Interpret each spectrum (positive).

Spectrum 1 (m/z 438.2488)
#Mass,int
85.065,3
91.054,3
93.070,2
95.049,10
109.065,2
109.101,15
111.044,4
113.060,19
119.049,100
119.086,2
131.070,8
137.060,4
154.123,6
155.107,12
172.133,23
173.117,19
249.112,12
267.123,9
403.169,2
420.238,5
Ion formula C23H36NO7+; adduct and structure open. Confidence 0.97. Retention time: 458 s.
Peaks:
95.049: C6H7O+
109.101: C8H13+
113.060: C6H9O2+
119.049: C8H7O+
131.070: C6H11O3+
137.060: C8H9O2+
154.123: C9H16NO+
155.107: C9H15O2+
172.133: C9H18NO2+
173.117: C9H17O3+
249.112: C14H17O4+
267.123: C14H19O5+
420.238: C23H34NO6+ (H2O lost)

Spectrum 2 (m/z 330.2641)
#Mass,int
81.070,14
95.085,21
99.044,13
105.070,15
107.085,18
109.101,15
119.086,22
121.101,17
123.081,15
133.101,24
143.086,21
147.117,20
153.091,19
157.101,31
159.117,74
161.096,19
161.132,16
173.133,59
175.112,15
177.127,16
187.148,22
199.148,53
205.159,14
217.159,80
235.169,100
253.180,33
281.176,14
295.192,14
Ion formula C18H36NO4+; adduct and structure open. Confidence 0.94. Retention time: 468 s.
Peaks:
81.070: C6H9+
95.085: C7H11+
99.044: C5H7O2+
105.070: C8H9+
107.085: C8H11+
109.101: C8H13+
119.086: C9H11+
121.101: C9H13+
123.081: C8H11O+
133.101: C10H13+
143.086: C11H11+
147.117: C11H15+
153.091: C9H13O2+
157.101: C12H13+
159.117: C12H15+
161.096: C11H13O+
161.132: C12H17+
173.133: C13H17+
175.112: C12H15O+
177.127: C12H17O+
199.148: C15H19+
217.159: C15H21O+
235.169: C15H23O2+ (C3H13NO2 lost)
253.180: C15H25O3+ (C3H11NO lost)

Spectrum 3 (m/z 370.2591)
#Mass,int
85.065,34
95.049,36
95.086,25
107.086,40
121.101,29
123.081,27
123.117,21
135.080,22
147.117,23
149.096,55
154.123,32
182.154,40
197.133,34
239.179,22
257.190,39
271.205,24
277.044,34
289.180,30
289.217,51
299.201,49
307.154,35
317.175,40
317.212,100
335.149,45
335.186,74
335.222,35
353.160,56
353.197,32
Ion formula C20H36NO5+; adduct and structure open. Confidence 0.97. Retention time: 457 s.
Peaks:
85.065: C5H9O+
95.049: C6H7O+
95.086: C7H11+
107.086: C8H11+
121.101: C9H13+
123.081: C8H11O+
123.117: C9H15+
135.080: C9H11O+
147.117: C11H15+
149.096: C10H13O+
154.123: C9H16NO+
182.154: C11H20NO+
197.133: C15H17+
239.179: C18H23+
257.190: C18H25O+
271.205: C19H27O+ (CH9NO4 lost)
289.180: C18H25O3+ (C2H11NO2 lost)
289.217: C19H29O2+ (CH7NO3 lost)
299.201: C20H27O2+ (H9NO3 lost)
317.212: C20H29O3+ (2 H2O + NH3 lost)
335.222: C20H31O4+ (H2O + NH3 lost)

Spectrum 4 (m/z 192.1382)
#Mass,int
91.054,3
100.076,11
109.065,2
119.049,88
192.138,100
Best structure, with high confidence: DEET, CCN(CC)C(=O)c1cccc(C)c1 (C12H17NO, [M+H]+). Confidence 0.94. Retention time: 458 s.
Peaks:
100.076: C5H10NO+ (C7H8 lost)
119.049: C8H7O+ (C4H11N lost)
192.138: C12H18NO+ precursor
Chance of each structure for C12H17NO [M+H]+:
0.94 DEET, CCN(CC)C(=O)c1cccc(C)c1
0.06 not listed

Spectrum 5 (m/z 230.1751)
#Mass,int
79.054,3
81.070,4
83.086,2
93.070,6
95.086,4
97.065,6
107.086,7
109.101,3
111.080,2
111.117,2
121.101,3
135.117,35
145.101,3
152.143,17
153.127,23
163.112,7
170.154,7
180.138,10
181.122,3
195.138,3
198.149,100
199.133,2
Likely formula C12H23NO3 ([M+H]+, ion C12H24NO3+). Confidence 1.00. Retention time: 453 s.
Peaks:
81.070: C6H9+
93.070: C7H9+
95.086: C7H11+
97.065: C6H9O+
107.086: C8H11+
135.117: C10H15+ (C2H9NO3 lost)
152.143: C10H18N+ (C2H6O3 lost)
153.127: C10H17O+ (C2H7NO2 lost)
163.112: C11H15O+ (CH9NO2 lost)
170.154: C10H20NO+ (C2H4O2 lost)
180.138: C11H18NO+ (CH6O2 lost)
198.149: C11H20NO2+ (CH4O lost)

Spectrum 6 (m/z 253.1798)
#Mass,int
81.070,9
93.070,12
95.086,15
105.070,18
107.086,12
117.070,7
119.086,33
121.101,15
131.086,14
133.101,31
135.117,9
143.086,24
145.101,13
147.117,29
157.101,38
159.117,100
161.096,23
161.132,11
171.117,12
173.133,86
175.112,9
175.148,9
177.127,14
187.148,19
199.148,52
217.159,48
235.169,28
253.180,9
Likely formula C15H24O3 ([M+H]+, ion C15H25O3+). Confidence 0.84. Retention time: 451 s.
Peaks:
81.070: C6H9+
93.070: C7H9+
95.086: C7H11+
105.070: C8H9+
107.086: C8H11+
117.070: C9H9+
119.086: C9H11+
121.101: C9H13+
131.086: C10H11+
133.101: C10H13+
135.117: C10H15+
147.117: C11H15+
157.101: C12H13+ (C3H12O3 lost)
159.117: C12H15+ (C3H10O3 lost)
161.132: C12H17+ (C3H8O3 lost)
171.117: C13H15+ (C2H10O3 lost)
173.133: C13H17+ (C2H8O3 lost)
175.112: C12H15O+ (C3H10O2 lost)
175.148: C13H19+ (C2H6O3 lost)
177.127: C12H17O+ (C3H8O2 lost)
187.148: C14H19+ (CH6O3 lost)
199.148: C15H19+ (3 H2O lost)
217.159: C15H21O+ (2 H2O lost)
235.169: C15H23O2+ (H2O lost)
253.180: C15H25O3+ precursor

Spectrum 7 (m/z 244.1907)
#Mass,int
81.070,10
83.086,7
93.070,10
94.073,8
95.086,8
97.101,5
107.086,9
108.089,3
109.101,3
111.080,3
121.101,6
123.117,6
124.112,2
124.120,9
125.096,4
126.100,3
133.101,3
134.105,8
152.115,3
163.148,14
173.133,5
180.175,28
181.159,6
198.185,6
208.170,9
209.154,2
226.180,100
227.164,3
Likely formula C13H25NO3 ([M+H]+, ion C13H26NO3+). Confidence 0.96. Retention time: 452 s.
Peaks:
81.070: C6H9+
83.086: C6H11+
93.070: C7H9+
95.086: C7H11+
97.101: C7H13+
107.086: C8H11+
121.101: C9H13+
123.117: C9H15+
163.148: C12H19+ (CH7NO3 lost)
173.133: C13H17+ (H9NO3 lost)
180.175: C12H22N+ (CH2O2 + H2O lost)
181.159: C12H21O+ (CH5NO2 lost)
198.185: C12H24NO+ (CH2O2 lost)
208.170: C13H22NO+ (2 H2O lost)
226.180: C13H24NO2+ (H2O lost)
Chance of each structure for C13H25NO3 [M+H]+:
0.21 13-amino-13-oxotridecanoic acid, NC(=O)CCCCCCCCCCCC(=O)O (in silico)
0.79 not listed

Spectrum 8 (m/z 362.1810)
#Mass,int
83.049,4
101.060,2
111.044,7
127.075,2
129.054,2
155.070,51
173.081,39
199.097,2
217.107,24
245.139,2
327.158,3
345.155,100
Likely formula C16H24O8 ([M+NH4]+, ion C16H28NO8+). Confidence 0.99. Retention time: 461 s.
Peaks:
83.049: C5H7O+
111.044: C6H7O2+
155.070: C8H11O3+
173.081: C8H13O4+
217.107: C10H17O5+
345.155: C16H25O8+ (NH3 lost)
Chance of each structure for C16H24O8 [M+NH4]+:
0.44 1,4,11,14-tetraoxacycloicosane-5,10,15,20-tetrone, O=C1CCCCC(=O)OCCOC(=O)CCCCC(=O)OCCO1
0.03 1,6,11,16-tetraoxacycloicosane-2,5,12,15-tetrone, O=C1CCC(=O)OCCCCOC(=O)CCC(=O)OCCCCO1
0.53 not listed

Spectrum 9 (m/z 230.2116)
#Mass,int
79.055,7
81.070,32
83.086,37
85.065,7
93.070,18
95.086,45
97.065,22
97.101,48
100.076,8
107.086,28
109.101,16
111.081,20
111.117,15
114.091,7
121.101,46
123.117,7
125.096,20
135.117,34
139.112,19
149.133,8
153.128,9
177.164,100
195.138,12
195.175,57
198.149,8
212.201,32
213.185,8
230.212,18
Ion formula C13H28NO2+; adduct and structure open. Class: Fatty Acyls. Confidence 0.99. Retention time: 459 s.
Peaks:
79.055: C6H7+
81.070: C6H9+
83.086: C6H11+
85.065: C5H9O+
93.070: C7H9+
95.086: C7H11+
97.065: C6H9O+
97.101: C7H13+
100.076: C5H10NO+
107.086: C8H11+
109.101: C8H13+
111.081: C7H11O+
111.117: C8H15+
114.091: C6H12NO+
121.101: C9H13+
123.117: C9H15+
125.096: C8H13O+
135.117: C10H15+ (C3H13NO2 lost)
149.133: C11H17+ (C2H11NO2 lost)
153.128: C10H17O+ (C3H11NO lost)
177.164: C13H21+ (2 H2O + NH3 lost)
195.175: C13H23O+ (H2O + NH3 lost)
212.201: C13H26NO+ (H2O lost)
213.185: C13H25O2+ (NH3 lost)
230.212: C13H28NO2+ precursor

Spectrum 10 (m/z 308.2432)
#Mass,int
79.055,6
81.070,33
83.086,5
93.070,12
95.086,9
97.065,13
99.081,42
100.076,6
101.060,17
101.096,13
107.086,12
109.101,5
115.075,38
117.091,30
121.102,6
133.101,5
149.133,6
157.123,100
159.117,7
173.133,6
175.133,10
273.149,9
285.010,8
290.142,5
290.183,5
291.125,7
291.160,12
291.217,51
Ion formula C15H34NO5+; adduct and structure open. Confidence 0.98. Retention time: 457 s.
Peaks:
79.055: C6H7+
81.070: C6H9+
83.086: C6H11+
93.070: C7H9+
95.086: C7H11+
97.065: C6H9O+
99.081: C6H11O+
101.060: C5H9O2+
101.096: C6H13O+
107.086: C8H11+
109.101: C8H13+
115.075: C6H11O2+
117.091: C6H13O2+
121.102: C9H13+
133.101: C10H13+
149.133: C11H17+
157.123: C9H17O2+
159.117: C12H15+
175.133: C9H19O3+
291.217: C15H31O5+ (NH3 lost)

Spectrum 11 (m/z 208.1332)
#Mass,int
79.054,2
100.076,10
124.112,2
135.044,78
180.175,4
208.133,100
Ion formula C12H18NO2+; adduct and structure open. Class: Benzene and substituted derivatives. Confidence 1.00. Retention time: 448 s.
Peaks:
100.076: C5H10NO+
135.044: C8H7O2+ (C4H11N lost)
208.133: C12H18NO2+ precursor

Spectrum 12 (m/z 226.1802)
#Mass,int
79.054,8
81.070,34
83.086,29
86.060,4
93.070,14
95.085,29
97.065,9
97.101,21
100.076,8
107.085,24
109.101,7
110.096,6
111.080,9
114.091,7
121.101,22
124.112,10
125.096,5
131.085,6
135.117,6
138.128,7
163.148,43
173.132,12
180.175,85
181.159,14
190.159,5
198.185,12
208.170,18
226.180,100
Level 3: related to the [M+H-H2O]+ ion of Brassylic acid, O=C(O)CCCCCCCCCCCC(=O)O, with +HN -O (-0.9840 Da). That gives C13H24NO2+. Most simply O replaced by NH (such as acid to amide), position undetermined. The link is tentative. Retention time: 446 s.
Peaks:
79.054: C6H7+
81.070: C6H9+
83.086: C6H11+
93.070: C7H9+
95.085: C7H11+
97.065: C6H9O+
97.101: C7H13+
100.076: C5H10NO+
107.085: C8H11+
109.101: C8H13+
110.096: C7H12N+
111.080: C7H11O+
114.091: C6H12NO+
121.101: C9H13+
124.112: C8H14N+
125.096: C8H13O+
131.085: C10H11+ (C3H13NO2 lost)
135.117: C10H15+ (C3H9NO2 lost)
138.128: C9H16N+ (C4H8O2 lost)
163.148: C12H19+ (CH5NO2 lost)
173.132: C13H17+ (2 H2O + NH3 lost)
180.175: C12H22N+ (CH2O2 lost)
181.159: C12H21O+ (CH3NO lost)
190.159: C13H20N+ (2 H2O lost)
208.170: C13H22NO+ (H2O lost)
226.180: C13H24NO2+ precursor

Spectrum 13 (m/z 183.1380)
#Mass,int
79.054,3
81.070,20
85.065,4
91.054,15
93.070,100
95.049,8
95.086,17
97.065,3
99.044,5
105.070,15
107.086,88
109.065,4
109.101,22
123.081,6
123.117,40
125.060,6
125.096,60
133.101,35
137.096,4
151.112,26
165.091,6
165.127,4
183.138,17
Ion formula C11H19O2+; adduct and structure open. Confidence 1.00. Retention time: 452 s.
Peaks:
81.070: C6H9+
91.054: C7H7+ (C4H12O2 lost)
93.070: C7H9+ (C4H10O2 lost)
95.049: C6H7O+ (C5H12O lost)
95.086: C7H11+ (C4H8O2 lost)
99.044: C5H7O2+ (C6H12 lost)
105.070: C8H9+ (C3H10O2 lost)
107.086: C8H11+ (C3H8O2 lost)
109.065: C7H9O+ (C4H10O lost)
109.101: C8H13+ (C3H6O2 lost)
123.081: C8H11O+ (C3H8O lost)
123.117: C9H15+ (C2H4O2 lost)
125.060: C7H9O2+ (C4H10 lost)
125.096: C8H13O+ (C3H6O lost)
133.101: C10H13+ (CH6O2 lost)
137.096: C9H13O+ (C2H6O lost)
151.112: C10H15O+ (CH4O lost)
183.138: C11H19O2+ precursor

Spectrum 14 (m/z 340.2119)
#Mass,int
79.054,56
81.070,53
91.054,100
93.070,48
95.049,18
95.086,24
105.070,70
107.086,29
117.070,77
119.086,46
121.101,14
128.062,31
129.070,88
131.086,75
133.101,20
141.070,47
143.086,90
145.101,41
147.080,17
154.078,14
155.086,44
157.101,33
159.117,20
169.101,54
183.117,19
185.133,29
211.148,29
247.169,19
Likely formula C18H26O5 ([M+NH4]+, ion C18H30NO5+). Confidence 0.95. Retention time: 461 s.
Peaks:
79.054: C6H7+
81.070: C6H9+
91.054: C7H7+
93.070: C7H9+
95.049: C6H7O+
95.086: C7H11+
105.070: C8H9+
107.086: C8H11+
117.070: C9H9+
119.086: C9H11+
121.101: C9H13+
128.062: C10H8+•
129.070: C10H9+
131.086: C10H11+
133.101: C10H13+
141.070: C11H9+
143.086: C11H11+
145.101: C11H13+
147.080: C10H11O+
154.078: C12H10+•
155.086: C12H11+
157.101: C12H13+
159.117: C12H15+
169.101: C13H13+
183.117: C14H15+
185.133: C14H17+
211.148: C16H19+
247.169: C16H23O2+ (C2H7NO3 lost)

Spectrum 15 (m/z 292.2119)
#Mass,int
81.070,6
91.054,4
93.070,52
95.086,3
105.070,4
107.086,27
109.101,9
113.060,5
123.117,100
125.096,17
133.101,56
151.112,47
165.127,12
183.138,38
Ion formula C14H30NO5+; adduct and structure open. Confidence 0.96. Retention time: 452 s.
Peaks:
81.070: C6H9+
93.070: C7H9+
107.086: C8H11+
109.101: C8H13+
113.060: C6H9O2+
123.117: C9H15+
125.096: C8H13O+
133.101: C10H13+
151.112: C10H15O+
165.127: C11H17O+
183.138: C11H19O2+

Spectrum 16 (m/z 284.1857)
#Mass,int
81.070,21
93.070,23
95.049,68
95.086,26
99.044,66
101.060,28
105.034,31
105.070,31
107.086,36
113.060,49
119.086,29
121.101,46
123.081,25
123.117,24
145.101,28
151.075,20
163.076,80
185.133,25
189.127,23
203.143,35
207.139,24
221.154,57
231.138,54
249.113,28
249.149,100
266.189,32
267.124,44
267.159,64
Likely formula C15H22O4 ([M+NH4]+, ion C15H26NO4+). Confidence 0.97. Retention time: 454 s.
Peaks:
81.070: C6H9+
93.070: C7H9+
95.049: C6H7O+
95.086: C7H11+
99.044: C5H7O2+
101.060: C5H9O2+
105.034: C7H5O+
105.070: C8H9+
107.086: C8H11+
113.060: C6H9O2+
119.086: C9H11+
121.101: C9H13+
123.081: C8H11O+
123.117: C9H15+
145.101: C11H13+
151.075: C9H11O2+
185.133: C14H17+ (CH9NO4 lost)
189.127: C13H17O+ (C2H9NO3 lost)
203.143: C14H19O+ (CH7NO3 lost)
207.139: C13H19O2+ (C2H7NO2 lost)
221.154: C14H21O2+ (CH5NO2 lost)
231.138: C15H19O2+ (2 H2O + NH3 lost)
249.149: C15H21O3+ (H2O + NH3 lost)
267.159: C15H23O4+ (NH3 lost)

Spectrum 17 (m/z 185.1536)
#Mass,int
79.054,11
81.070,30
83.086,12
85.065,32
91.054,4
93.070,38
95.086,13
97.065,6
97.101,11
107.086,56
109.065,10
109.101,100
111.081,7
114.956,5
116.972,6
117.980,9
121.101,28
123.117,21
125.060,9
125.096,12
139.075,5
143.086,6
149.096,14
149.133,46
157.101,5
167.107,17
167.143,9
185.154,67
Likely formula C11H20O2 ([M+H]+, ion C11H21O2+). Confidence 0.88. Retention time: 464 s.
Peaks:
79.054: C6H7+
81.070: C6H9+
83.086: C6H11+
85.065: C5H9O+
91.054: C7H7+ (C4H14O2 lost)
93.070: C7H9+ (C4H12O2 lost)
95.086: C7H11+ (C4H10O2 lost)
97.065: C6H9O+ (C5H12O lost)
97.101: C7H13+ (C4H8O2 lost)
107.086: C8H11+ (C3H10O2 lost)
109.101: C8H13+ (C3H8O2 lost)
111.081: C7H11O+ (C4H10O lost)
121.101: C9H13+ (C2H8O2 lost)
123.117: C9H15+ (C2H6O2 lost)
125.096: C8H13O+ (C3H8O lost)
149.133: C11H17+ (2 H2O lost)
167.143: C11H19O+ (H2O lost)
185.154: C11H21O2+ precursor

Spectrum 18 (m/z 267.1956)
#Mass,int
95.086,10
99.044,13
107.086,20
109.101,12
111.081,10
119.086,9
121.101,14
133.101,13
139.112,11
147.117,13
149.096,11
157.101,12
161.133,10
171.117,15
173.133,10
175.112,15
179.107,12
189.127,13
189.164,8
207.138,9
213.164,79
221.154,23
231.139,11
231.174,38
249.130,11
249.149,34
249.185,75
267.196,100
Ion formula C16H27O3+; adduct and structure open. Confidence 1.00. Retention time: 456 s.
Peaks:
95.086: C7H11+
99.044: C5H7O2+
107.086: C8H11+
109.101: C8H13+
111.081: C7H11O+
119.086: C9H11+
121.101: C9H13+
133.101: C10H13+
139.112: C9H15O+
147.117: C11H15+
149.096: C10H13O+
161.133: C12H17+
171.117: C13H15+ (C3H12O3 lost)
173.133: C13H17+ (C3H10O3 lost)
179.107: C11H15O2+ (C5H12O lost)
189.127: C13H17O+ (C3H10O2 lost)
189.164: C14H21+ (C2H6O3 lost)
207.138: C13H19O2+ (C3H8O lost)
213.164: C16H21+ (3 H2O lost)
221.154: C14H21O2+ (C2H6O lost)
231.174: C16H23O+ (2 H2O lost)
249.185: C16H25O2+ (H2O lost)
267.196: C16H27O3+ precursor

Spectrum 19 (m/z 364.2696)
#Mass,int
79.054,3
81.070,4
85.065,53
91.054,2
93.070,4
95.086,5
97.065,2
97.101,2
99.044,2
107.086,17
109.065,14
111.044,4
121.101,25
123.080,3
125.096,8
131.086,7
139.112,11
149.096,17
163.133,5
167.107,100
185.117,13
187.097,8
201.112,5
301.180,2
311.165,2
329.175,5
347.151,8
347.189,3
Likely formula C18H34O6 ([M+NH4]+, ion C18H38NO6+). Confidence 0.98. Retention time: 460 s.
Peaks:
85.065: C5H9O+
95.086: C7H11+
107.086: C8H11+
109.065: C7H9O+
121.101: C9H13+
125.096: C8H13O+
131.086: C10H11+
139.112: C9H15O+
149.096: C10H13O+
163.133: C8H19O3+
167.107: C10H15O2+
185.117: C10H17O3+
187.097: C9H15O4+

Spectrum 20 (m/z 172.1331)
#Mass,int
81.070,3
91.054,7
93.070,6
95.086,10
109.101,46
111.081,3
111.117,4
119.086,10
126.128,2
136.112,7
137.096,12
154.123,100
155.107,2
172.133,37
gabapentin, C9H17NO2, [M+H]+, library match (level 2). SMILES C1CCCCC1(CN)CC(=O)O. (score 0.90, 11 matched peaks). Retention time: 450 s.
Peaks:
81.070: C6H9+ (C3H9NO2 lost)
91.054: C7H7+ (C2H11NO2 lost)
93.070: C7H9+ (C2H9NO2 lost)
95.086: C7H11+ (C2H7NO2 lost)
109.101: C8H13+ (CH5NO2 lost)
119.086: C9H11+ (2 H2O + NH3 lost)
126.128: C8H16N+ (CH2O2 lost)
136.112: C9H14N+ (2 H2O lost)
137.096: C9H13O+ (H2O + NH3 lost)
154.123: C9H16NO+ (H2O lost)
155.107: C9H15O2+ (NH3 lost)
172.133: C9H18NO2+ precursor

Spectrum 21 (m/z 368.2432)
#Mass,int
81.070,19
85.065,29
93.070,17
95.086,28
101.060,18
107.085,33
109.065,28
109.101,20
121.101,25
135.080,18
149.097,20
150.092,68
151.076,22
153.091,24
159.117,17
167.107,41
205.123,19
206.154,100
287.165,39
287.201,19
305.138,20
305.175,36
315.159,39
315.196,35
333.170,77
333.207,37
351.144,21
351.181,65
Ion formula C20H34NO5+; adduct and structure open. Confidence 0.91. Retention time: 463 s.
Peaks:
81.070: C6H9+
85.065: C5H9O+
93.070: C7H9+
95.086: C7H11+
101.060: C5H9O2+
107.085: C8H11+
109.065: C7H9O+
109.101: C8H13+
121.101: C9H13+
135.080: C9H11O+
149.097: C10H13O+
150.092: C9H12NO+
151.076: C9H11O2+
153.091: C9H13O2+
159.117: C12H15+
167.107: C10H15O2+
205.123: C13H17O2+
206.154: C13H20NO+
287.165: C18H23O3+ (C2H11NO2 lost)
287.201: C19H27O2+ (CH7NO3 lost)
305.175: C18H25O4+ (C2H9NO lost)
315.196: C20H27O3+ (2 H2O + NH3 lost)
333.207: C20H29O4+ (H2O + NH3 lost)

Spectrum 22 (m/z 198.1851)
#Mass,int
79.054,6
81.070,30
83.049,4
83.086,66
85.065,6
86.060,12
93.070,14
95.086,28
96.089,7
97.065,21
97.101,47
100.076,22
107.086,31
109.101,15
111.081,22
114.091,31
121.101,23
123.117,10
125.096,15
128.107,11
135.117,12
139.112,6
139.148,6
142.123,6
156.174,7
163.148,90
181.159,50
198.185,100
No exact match. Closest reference: 3-hydroxylauric acid, CCCCCCCCCC(O)CC(=O)O ([M+H-H2O]+ 199.1693), shifted by -0.9840 (+HN -O). Ion formula C12H24NO+. Most simply O replaced by NH (such as acid to amide), position undetermined. Retention time: 448 s.
Peaks:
79.054: C6H7+
81.070: C6H9+
83.049: C5H7O+
83.086: C6H11+
85.065: C5H9O+
86.060: C4H8NO+
93.070: C7H9+
95.086: C7H11+
97.065: C6H9O+
97.101: C7H13+
100.076: C5H10NO+ (C7H14 lost)
107.086: C8H11+ (C4H13NO lost)
109.101: C8H13+ (C4H11NO lost)
111.081: C7H11O+ (C5H13N lost)
114.091: C6H12NO+ (C6H12 lost)
121.101: C9H13+ (C3H11NO lost)
123.117: C9H15+ (C3H9NO lost)
125.096: C8H13O+ (C4H11N lost)
128.107: C7H14NO+ (C5H10 lost)
135.117: C10H15+ (C2H9NO lost)
139.112: C9H15O+ (C3H9N lost)
139.148: C10H19+ (C2H5NO lost)
142.123: C8H16NO+ (C4H8 lost)
163.148: C12H19+ (H2O + NH3 lost)
181.159: C12H21O+ (NH3 lost)
198.185: C12H24NO+ precursor

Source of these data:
Source given for the study: environmental samples
MS platform: Q Exactive
Study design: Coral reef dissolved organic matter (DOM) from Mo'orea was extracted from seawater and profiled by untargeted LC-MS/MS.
Method: Q Exactive LC-MS/MS, PPL extract
Setting: coral reef, Mo'orea
Material: seawater DOM (PPL extract)
Project: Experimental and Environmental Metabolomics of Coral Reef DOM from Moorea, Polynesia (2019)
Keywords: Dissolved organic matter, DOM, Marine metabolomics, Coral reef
